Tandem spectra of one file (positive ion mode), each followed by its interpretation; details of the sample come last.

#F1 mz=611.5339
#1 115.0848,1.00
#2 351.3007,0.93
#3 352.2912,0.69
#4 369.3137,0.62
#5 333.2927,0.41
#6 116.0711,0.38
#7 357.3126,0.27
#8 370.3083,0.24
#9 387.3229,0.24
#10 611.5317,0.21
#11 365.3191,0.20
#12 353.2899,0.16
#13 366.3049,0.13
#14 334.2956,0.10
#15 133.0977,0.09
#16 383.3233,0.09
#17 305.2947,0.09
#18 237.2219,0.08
C36H71N2O5+; most likely C36H70N2O5 as [M+H]+. No structure assigned. Class: Carboxylic acids and derivatives. It comes off at 6.1 min.
Possible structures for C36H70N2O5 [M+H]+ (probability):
- CCCCCCCCCCCCCC(CC(=O)NC(CCCN)C(=O)O)OC(=O)CCCCCCCCCCCC(C)C (in silico) 0.08
- CCCCCCCCCCCCCCC(=O)OC(CCCCCCCCCCCCC)CC(=O)NC(CCCN)C(=O)O (in silico) 0.03
- CC(C)CCCCCCCCCCCC(=O)OC(CCCCCCCCCCC(C)C)CC(=O)NC(CCCN)C(=O)O (in silico) 0.03
- something else 0.86
Peak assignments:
- 611.5317: C36H71N2O5+ precursor
- 387.3229: C21H43N2O4+
- 383.3233: C22H43N2O3+
- 369.3137: C21H41N2O3+
- 365.3191: C22H41N2O2+
- 357.3126: C20H41N2O3+
- 351.3007: C21H39N2O2+
- 333.2927: C21H37N2O+
- 305.2947: C20H37N2+
- 237.2219: C16H29O+
- 133.0977: C5H13N2O2+
- 116.0711: C5H10NO2+
- 115.0848: C5H11N2O+

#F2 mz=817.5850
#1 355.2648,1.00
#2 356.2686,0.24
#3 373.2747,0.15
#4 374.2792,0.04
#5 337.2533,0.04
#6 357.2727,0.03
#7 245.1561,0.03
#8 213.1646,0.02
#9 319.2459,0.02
Ion formula C48H81O10+; adduct and structure open. Class: Steroids and steroid derivatives. It comes off at 3.4 min.
Possible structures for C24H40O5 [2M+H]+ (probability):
- cholic acid, CC(CCC(=O)O)C1CCC2C3C(O)CC4CC(O)CCC4(C)C3CC(O)C12C 0.30
- something else 0.70
Peak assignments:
- 373.2747: C24H37O3+
- 355.2648: C24H35O2+
- 337.2533: C24H33O+

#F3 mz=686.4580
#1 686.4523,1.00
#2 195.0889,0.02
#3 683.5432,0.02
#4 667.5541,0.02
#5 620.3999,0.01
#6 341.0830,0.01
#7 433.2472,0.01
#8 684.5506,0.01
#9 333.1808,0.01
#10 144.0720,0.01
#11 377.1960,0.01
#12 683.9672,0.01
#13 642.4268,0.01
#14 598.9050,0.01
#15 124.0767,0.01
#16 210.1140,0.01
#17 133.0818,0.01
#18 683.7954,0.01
No confident match or formula. It comes off at 6.1 min.

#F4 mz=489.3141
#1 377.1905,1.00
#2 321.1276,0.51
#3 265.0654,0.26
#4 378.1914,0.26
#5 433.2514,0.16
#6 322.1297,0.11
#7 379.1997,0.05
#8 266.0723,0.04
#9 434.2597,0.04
C29H46O4P+; most likely C29H45O4P as [M+H]+. No structure assigned. Class: Organic phosphoric acids and derivatives. It comes off at 6.1 min.
Possible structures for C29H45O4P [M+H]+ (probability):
- bis(2,4-ditert-butylphenyl) methyl phosphate, COP(=O)(Oc1ccc(C(C)(C)C)cc1C(C)(C)C)Oc1ccc(C(C)(C)C)cc1C(C)(C)C 0.30
- Cc1cc(C(C)(C)C)c(OP(=O)(O)Oc2ccc(C(C)(C)C)cc2C(C)(C)C)c(C(C)(C)C)c1 (in silico) 0.08
- something else 0.62
Peak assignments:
- 433.2514: C25H38O4P+ (C4H8 lost)
- 379.1997: C21H32O4P+
- 377.1905: C21H30O4P+
- 321.1276: C17H22O4P+

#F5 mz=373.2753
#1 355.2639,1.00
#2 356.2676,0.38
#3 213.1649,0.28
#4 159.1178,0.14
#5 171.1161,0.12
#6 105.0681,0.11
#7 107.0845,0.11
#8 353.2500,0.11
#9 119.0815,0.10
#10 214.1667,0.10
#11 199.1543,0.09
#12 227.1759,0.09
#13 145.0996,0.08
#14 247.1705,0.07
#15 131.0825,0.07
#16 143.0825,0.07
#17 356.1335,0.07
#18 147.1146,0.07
Ion formula C24H37O3+; adduct and structure open. Class: Steroids and steroid derivatives. It comes off at 2.8 min.
Peak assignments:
- 355.2639: C24H35O2+ (H2O lost)
- 247.1705: C16H23O2+
- 213.1649: C16H21+
- 171.1161: C13H15+
- 159.1178: C12H15+
- 145.0996: C11H13+
- 107.0845: C8H11+
- 105.0681: C8H9+

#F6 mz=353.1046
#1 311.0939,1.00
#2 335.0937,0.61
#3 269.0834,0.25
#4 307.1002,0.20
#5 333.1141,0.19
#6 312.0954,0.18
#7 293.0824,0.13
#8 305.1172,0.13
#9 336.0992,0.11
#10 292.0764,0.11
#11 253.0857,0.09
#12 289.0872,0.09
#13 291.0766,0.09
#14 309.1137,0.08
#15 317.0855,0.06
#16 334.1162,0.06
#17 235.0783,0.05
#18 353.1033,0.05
Tentative: 3,6-dihydroxy-8-methoxy-3-methyl-2,4-dihydrobenzo[a]anthracene-1,7,12-trione (C20H16O6, [M+H]+), COc1cccc2c1C(=O)c1c(O)cc3c(c1C2=O)C(=O)CC(C)(O)C3, or a close isomer. (Phenylpropanoids and polyketides / Angucyclines). It comes off at 2.7 min.
Peak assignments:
- 353.1033: C20H17O6+ precursor
- 335.0937: C20H15O5+ (H2O lost)
- 311.0939: C18H15O5+ (C2H2O lost)
- 293.0824: C18H13O4+ (C2H4O2 lost)
- 289.0872: C19H13O3+ (CH2O2 + H2O lost)
- 269.0834: C16H13O4+ (C4H4O2 lost)

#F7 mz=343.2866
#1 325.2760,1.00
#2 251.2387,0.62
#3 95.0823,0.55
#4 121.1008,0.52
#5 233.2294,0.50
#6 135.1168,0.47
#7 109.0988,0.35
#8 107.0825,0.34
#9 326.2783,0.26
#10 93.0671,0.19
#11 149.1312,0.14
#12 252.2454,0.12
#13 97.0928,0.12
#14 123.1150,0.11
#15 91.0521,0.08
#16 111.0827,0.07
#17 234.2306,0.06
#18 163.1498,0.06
Lipid MG 17:1 (C20H38O4, [M+H]+); chains and positions are not fixed. It comes off at 5.1 min.
Peak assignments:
- 325.2760: C20H37O3+ (H2O lost)
- 251.2387: C17H31O+ (C3H8O3 lost)
- 163.1498: C12H19+
- 149.1312: C11H17+
- 135.1168: C10H15+
- 123.1150: C9H15+
- 121.1008: C9H13+

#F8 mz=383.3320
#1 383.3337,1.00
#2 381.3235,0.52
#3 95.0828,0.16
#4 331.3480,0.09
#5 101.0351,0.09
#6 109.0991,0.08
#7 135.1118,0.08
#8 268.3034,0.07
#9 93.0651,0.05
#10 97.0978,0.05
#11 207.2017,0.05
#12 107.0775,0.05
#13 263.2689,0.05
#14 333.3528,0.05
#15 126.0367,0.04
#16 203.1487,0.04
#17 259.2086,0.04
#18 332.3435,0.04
Unassigned. It comes off at 6.3 min.

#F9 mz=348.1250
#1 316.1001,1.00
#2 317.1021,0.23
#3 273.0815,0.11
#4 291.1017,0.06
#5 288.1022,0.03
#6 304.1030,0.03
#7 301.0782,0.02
Ion formula C21H18NO4+; adduct and structure open. It comes off at 3.1 min.
Peak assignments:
- 316.1001: C20H14NO3+ (CH4O lost)
- 291.1017: C19H15O3+ (C2H3NO lost)

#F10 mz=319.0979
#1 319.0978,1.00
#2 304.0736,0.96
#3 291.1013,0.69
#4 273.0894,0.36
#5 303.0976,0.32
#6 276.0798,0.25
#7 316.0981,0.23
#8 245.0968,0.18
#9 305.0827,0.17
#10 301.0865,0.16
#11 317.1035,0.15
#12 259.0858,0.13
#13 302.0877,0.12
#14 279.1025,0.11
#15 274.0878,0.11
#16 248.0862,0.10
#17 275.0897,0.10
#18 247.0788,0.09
Ion formula C20H15O4+; adduct and structure open. It comes off at 4.4 min.
Peak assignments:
- 319.0978: C20H15O4+ precursor
- 305.0827: C19H13O4+ (CH2 lost)
- 301.0865: C20H13O3+ (H2O lost)
- 291.1013: C19H15O3+ (CO lost)
- 273.0894: C19H13O2+ (CH2O2 lost)
- 245.0968: C18H13O+ (C2H2O3 lost)

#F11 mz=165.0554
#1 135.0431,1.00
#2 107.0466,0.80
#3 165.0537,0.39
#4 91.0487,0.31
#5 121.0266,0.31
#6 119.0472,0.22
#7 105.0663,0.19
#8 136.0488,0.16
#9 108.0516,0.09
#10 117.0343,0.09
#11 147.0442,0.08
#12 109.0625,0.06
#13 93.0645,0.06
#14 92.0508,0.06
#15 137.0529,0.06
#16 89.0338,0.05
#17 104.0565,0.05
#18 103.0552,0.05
Ion formula C9H9O3+; adduct and structure open. It comes off at 2.2 min.
Peak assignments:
- 165.0537: C9H9O3+ precursor
- 147.0442: C9H7O2+ (H2O lost)
- 135.0431: C8H7O2+ (CH2O lost)
- 121.0266: C7H5O2+ (C2H4O lost)
- 119.0472: C8H7O+ (CH2O2 lost)
- 117.0343: C8H5O+ (CH4O2 lost)
- 103.0552: C8H7+ (CH2O3 lost)

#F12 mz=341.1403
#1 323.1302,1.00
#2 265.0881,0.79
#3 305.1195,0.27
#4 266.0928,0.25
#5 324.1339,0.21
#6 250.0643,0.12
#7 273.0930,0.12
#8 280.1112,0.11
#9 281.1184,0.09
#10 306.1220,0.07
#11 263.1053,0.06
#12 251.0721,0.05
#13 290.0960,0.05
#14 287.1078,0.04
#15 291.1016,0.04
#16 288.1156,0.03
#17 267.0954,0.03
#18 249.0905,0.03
Ion formula C20H21O5+; adduct and structure open. It comes off at 1.9 min.
Peak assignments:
- 323.1302: C20H19O4+ (H2O lost)
- 305.1195: C20H17O3+ (2 H2O lost)
- 281.1184: C18H17O3+ (C2H4O2 lost)
- 273.0930: C19H13O2+ (CH8O3 lost)
- 265.0881: C17H13O3+ (C3H8O2 lost)
- 263.1053: C18H15O2+ (C2H6O3 lost)
- 251.0721: C16H11O3+ (C4H10O2 lost)

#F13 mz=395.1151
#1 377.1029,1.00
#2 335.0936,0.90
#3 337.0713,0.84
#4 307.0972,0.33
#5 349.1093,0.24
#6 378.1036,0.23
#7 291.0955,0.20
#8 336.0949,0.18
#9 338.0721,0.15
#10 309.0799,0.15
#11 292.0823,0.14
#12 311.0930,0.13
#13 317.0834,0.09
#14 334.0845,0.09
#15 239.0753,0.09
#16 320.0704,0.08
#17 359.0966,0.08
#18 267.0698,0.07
C22H19O7+; most likely C22H18O7 as [M+H]+. No structure assigned. It comes off at 2.7 min.
Possible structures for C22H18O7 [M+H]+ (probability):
- COc1cccc2c1C(=O)c1c(cc3c(c1O)C(=O)CC(O)(CC(C)=O)C3)C2=O (in silico) 0.12
- something else 0.88
Peak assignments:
- 377.1029: C22H17O6+ (H2O lost)
- 349.1093: C21H17O5+ (CH2O2 lost)
- 337.0713: C19H13O6+ (C3H6O lost)
- 335.0936: C20H15O5+ (C2H4O2 lost)
- 317.0834: C20H13O4+ (C2H6O3 lost)
- 311.0930: C18H15O5+ (C4H4O2 lost)
- 307.0972: C19H15O4+ (C3H4O3 lost)

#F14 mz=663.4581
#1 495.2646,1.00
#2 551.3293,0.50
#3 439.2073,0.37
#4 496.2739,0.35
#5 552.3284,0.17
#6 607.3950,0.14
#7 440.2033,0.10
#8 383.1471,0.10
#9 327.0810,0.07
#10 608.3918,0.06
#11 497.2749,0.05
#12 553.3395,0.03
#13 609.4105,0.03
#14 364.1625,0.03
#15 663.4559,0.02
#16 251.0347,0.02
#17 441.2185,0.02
Level 2: Tris(2,4-di-tert-butylphenyl)phosphate | C42H63O4P | [M+H]+ | CC(C)(C)c1ccc(OP(=O)(Oc2ccc(C(C)(C)C)cc2C(C)(C)C)Oc2ccc(C(C)(C)C)cc2C(C)(C)C)c(C(C)(C)C)c1. (Organic phosphoric acids and derivatives). It comes off at 7.2 min.
Peak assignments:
- 663.4559: C42H64O4P+ precursor
- 607.3950: C38H56O4P+ (C4H8 lost)
- 553.3395: C34H50O4P+
- 551.3293: C34H48O4P+
- 495.2646: C30H40O4P+
- 439.2073: C26H32O4P+

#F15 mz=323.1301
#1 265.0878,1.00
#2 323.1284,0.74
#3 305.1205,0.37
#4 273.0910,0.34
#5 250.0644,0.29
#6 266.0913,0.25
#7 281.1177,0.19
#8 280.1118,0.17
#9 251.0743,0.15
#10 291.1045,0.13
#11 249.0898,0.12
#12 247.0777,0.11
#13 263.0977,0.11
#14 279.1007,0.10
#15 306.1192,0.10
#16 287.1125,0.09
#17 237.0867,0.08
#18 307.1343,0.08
Ion formula C20H19O4+; adduct and structure open. It comes off at 2.0 min.
Peak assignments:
- 323.1284: C20H19O4+ precursor
- 305.1205: C20H17O3+ (H2O lost)
- 291.1045: C19H15O3+ (CH4O lost)
- 281.1177: C18H17O3+ (C2H2O lost)
- 279.1007: C18H15O3+ (C2H4O lost)
- 273.0910: C19H13O2+ (CH6O2 lost)
- 265.0878: C17H13O3+ (C3H6O lost)
- 249.0898: C17H13O2+ (C3H6O2 lost)
- 247.0777: C17H11O2+ (C3H8O2 lost)

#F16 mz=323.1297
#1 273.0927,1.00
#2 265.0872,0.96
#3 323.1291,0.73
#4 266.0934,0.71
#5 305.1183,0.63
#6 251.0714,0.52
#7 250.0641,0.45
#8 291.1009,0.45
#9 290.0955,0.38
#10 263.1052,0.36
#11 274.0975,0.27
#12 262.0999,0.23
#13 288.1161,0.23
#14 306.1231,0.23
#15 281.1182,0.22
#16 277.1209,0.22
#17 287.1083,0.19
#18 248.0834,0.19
Ion formula C20H19O4+; adduct and structure open. It comes off at 2.3 min.
Peak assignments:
- 323.1291: C20H19O4+ precursor
- 305.1183: C20H17O3+ (H2O lost)
- 291.1009: C19H15O3+ (CH4O lost)
- 287.1083: C20H15O2+ (2 H2O lost)
- 281.1182: C18H17O3+ (C2H2O lost)
- 277.1209: C19H17O2+ (CH2O2 lost)
- 273.0927: C19H13O2+ (CH6O2 lost)
- 265.0872: C17H13O3+ (C3H6O lost)
- 263.1052: C18H15O2+ (C2H4O2 lost)
- 251.0714: C16H11O3+ (C4H8O lost)

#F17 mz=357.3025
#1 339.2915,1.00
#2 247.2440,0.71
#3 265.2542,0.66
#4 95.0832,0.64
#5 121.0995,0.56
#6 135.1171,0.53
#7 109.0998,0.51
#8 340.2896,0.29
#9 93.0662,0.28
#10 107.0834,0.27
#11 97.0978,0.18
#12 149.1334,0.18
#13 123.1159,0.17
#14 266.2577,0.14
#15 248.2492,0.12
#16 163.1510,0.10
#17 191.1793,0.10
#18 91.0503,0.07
Tentative: MG 18:1 (C21H40O4, [M+H]+). The chain is known only by its carbons and double bonds. Compound class: monoacylglycerol. It comes off at 5.4 min.
Peak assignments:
- 339.2915: C21H39O3+ (H2O lost)
- 265.2542: C18H33O+ (C3H8O3 lost)
- 247.2440: C18H31+
- 191.1793: C14H23+
- 149.1334: C11H17+
- 135.1171: C10H15+
- 123.1159: C9H15+
- 121.0995: C9H13+
- 109.0998: C8H13+

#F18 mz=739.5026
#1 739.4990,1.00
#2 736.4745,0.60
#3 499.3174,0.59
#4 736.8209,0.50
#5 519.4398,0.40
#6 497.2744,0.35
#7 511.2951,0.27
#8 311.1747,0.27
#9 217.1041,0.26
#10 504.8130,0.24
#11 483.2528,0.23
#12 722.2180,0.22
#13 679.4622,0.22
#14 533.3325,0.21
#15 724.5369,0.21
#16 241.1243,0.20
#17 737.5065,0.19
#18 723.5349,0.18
Unknown. It comes off at 6.8 min.

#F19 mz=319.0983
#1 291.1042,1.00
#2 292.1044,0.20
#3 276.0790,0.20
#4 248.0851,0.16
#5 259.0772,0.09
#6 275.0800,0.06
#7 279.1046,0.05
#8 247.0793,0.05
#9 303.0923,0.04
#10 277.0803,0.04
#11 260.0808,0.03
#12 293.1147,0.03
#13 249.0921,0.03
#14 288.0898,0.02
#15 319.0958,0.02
Ion formula C20H15O4+; adduct and structure open. It comes off at 3.2 min.
Peak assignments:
- 319.0958: C20H15O4+ precursor
- 291.1042: C19H15O3+ (CO lost)
- 259.0772: C18H11O2+ (C2H4O2 lost)

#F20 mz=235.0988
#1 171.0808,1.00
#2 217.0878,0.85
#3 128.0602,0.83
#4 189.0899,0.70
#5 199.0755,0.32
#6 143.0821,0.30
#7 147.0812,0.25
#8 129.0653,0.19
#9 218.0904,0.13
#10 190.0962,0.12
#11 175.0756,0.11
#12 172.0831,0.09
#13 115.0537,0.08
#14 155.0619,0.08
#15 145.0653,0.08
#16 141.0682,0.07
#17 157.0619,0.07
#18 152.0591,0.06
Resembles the [M+H]+ spectrum of Dihydrocitrinone (Cc1c(O)c(C(=O)O)c(O)c2c1C(C)C(C)OC2=O, m/z 267.0863); the precursor differs by -O2. So [M+H]+ of C13H14O4. The formula is firmer than the structure. It comes off at 1.9 min.
Peak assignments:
- 217.0878: C13H13O3+ (H2O lost)
- 199.0755: C13H11O2+ (2 H2O lost)
- 189.0899: C12H13O2+ (CH2O2 lost)
- 175.0756: C11H11O2+ (C2H4O2 lost)
- 171.0808: C12H11O+ (CH2O2 + H2O lost)
- 147.0812: C10H11O+ (C3H4O3 lost)
- 115.0537: C9H7+

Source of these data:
Organism or sample type: Streptomyces sp. QL37
Acquired on: microTOF LC
Preparation in this study: Culture extracts diluted 1:10 and analysed by microTOF LC-MS; media controls diluted 1:10 or 1:100.
Medium: R5 medium
Treatment: rhamnose
Genotype: wild type
Dataset: Streptomyces species QL37 standards
